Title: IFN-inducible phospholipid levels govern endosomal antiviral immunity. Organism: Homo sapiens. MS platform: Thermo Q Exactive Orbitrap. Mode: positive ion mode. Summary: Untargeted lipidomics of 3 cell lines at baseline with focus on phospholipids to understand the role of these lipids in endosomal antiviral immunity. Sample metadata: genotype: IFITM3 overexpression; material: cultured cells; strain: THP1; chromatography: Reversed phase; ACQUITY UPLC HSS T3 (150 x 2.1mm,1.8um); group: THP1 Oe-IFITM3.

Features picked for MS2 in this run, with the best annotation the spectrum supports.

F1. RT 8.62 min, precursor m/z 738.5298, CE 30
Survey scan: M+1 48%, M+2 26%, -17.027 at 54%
{"ms2": [[57.0708, 19, "C4H9+"], [69.0705, 19, "C5H9+"], [71.0864, 20, "C5H11+"], [81.0706, 35, "C6H9+"], [83.0863, 23, "C6H11+"], [95.0863, 29, "C7H11+"], [97.1019, 18, "C7H13+"], [103.0637, 19], [121.9554, 18], [143.1905, 19], [184.0728, 75], [353.2670, 22], [549.4875, 100, "C35H65O4+ (loss of C3H12NO6P)"], [550.4881, 57]]}
Annotation: [M+NH4]+ of PG 32:1, C38H73O10P (rule-based lipid annotation).

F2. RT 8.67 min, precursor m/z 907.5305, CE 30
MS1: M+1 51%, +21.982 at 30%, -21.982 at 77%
{"ms2": [[67.0551, 4, "C5H7+"], [81.0704, 5, "C6H9+"], [83.0860, 3], [92.0756, 3], [95.0862, 7, "C7H11+"], [117.0699, 3], [119.0859, 3], [203.0524, 5, "C6H12NaO6+"], [265.0085, 4, "C6H11NaO8P+"], [283.0189, 100, "C6H13NaO9P+"], [284.0224, 7], [286.9904, 5], [339.2904, 5, "C21H39O3+"], [625.5178, 8], [626.5217, 5], [627.5303, 4], [647.4980, 9], [648.5062, 4]]}
Annotation: Ion C47H81NaO13P+, likely [M+Na]+ of C47H81O13P; structure open. Class: Glycerophospholipids.

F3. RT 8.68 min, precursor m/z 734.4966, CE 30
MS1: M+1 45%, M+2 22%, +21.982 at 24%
{"ms2": [[57.0708, 15, "C4H9+"], [67.0547, 9, "C5H7+"], [69.0709, 15, "C5H9+"], [71.0863, 21, "C5H11+"], [81.0703, 25, "C6H9+"], [83.0861, 16, "C6H11+"], [85.1016, 11, "C6H13+"], [86.0975, 15], [95.0862, 21, "C7H11+"], [109.1013, 16, "C8H13+"], [184.0737, 100], [457.7389, 11], [470.8711, 12], [525.2722, 11], [549.4902, 60, "C35H65O4+ (loss of C3H8NO6P)"], [550.4899, 26], [617.3978, 14, "C36H58O6P+ (loss of C2H15NO4)"]]}
Annotation: PS 32:1, C38H72NO10P, [M+H]+; phosphatidylserine by its class-specific fragments.

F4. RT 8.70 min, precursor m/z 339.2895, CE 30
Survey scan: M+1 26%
{"ms2": [[57.0344, 33, "C3H5O+"], [57.0707, 40, "C4H9+"], [59.0612, 57], [67.0550, 39, "C5H7+"], [69.0708, 76, "C5H9+"], [71.0862, 46, "C5H11+"], [81.0705, 60, "C6H9+"], [83.0863, 81, "C6H11+"], [92.0769, 81], [95.0860, 100, "C7H11+"], [97.1016, 69, "C7H13+"], [104.9927, 38], [107.8770, 39], [109.1010, 41, "C8H13+"], [111.0430, 36], [123.1175, 44, "C9H15+"], [216.8329, 40], [339.2892, 98, "C21H39O3+ (precursor)"]]}
Annotation: Ion formula C21H39O3+; adduct and structure open.

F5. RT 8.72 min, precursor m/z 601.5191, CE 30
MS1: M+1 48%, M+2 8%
{"ms2": [[55.0551, 23, "C4H7+"], [57.0708, 26, "C4H9+"], [67.0551, 66, "C5H7+"], [69.0707, 52, "C5H9+"], [79.0549, 17, "C6H7+"], [81.0706, 100, "C6H9+"], [83.0863, 50, "C6H11+"], [92.0765, 17], [93.0704, 30, "C7H9+"], [95.0861, 92, "C7H11+"], [97.1018, 29, "C7H13+"], [107.0860, 17, "C8H11+"], [109.1017, 38, "C8H13+"], [111.1173, 15, "C8H15+"], [121.1012, 35, "C9H13+"], [123.1171, 30, "C9H15+"], [135.1166, 27, "C10H15+"], [601.5231, 33, "C39H69O4+ (precursor)"]]}
Annotation: Ion formula C39H69O4+; adduct and structure open. Class: Glycerolipids.

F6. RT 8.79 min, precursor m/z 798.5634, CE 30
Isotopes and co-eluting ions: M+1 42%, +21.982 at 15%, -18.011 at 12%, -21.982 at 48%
{"ms2": [[86.0971, 8, "C5H12N+"], [120.9665, 5], [125.0000, 3], [184.0733, 100, "C5H15NO4P+"], [185.0769, 5], [195.0027, 3], [339.2888, 8], [459.2473, 4]]}
Annotation: Lipid PC 36:4;O (C44H80NO9P, [M+H]+); chains and positions are not fixed.

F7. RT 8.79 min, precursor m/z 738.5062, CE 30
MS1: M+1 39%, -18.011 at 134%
{"ms2": [[57.0708, 10, "C4H9+"], [69.0707, 10, "C5H9+"], [81.0707, 12, "C6H9+"], [91.0546, 11, "C7H7+"], [92.0739, 13], [92.0792, 22], [93.0704, 15, "C7H9+"], [95.0861, 18, "C7H11+"], [105.0701, 12, "C8H9+"], [107.0865, 13, "C8H11+"], [117.0697, 11, "C9H9+"], [133.1013, 16, "C10H13+"], [184.0733, 100, "C5H15NO4P+"], [295.1540, 11, "C16H23O5+"], [339.2857, 11]]}
Annotation: Tentative composition C41H73NO8P+. Class: Glycerophospholipids.

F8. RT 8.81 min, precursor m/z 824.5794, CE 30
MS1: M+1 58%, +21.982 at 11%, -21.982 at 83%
{"ms2": [[86.0970, 9, "C5H12N+"], [125.0003, 4], [184.0734, 100, "C5H15NO4P+"], [185.0769, 5]]}
Annotation: Lipid PC 38:5;O (C46H82NO9P, [M+H]+); chains and positions are not fixed.
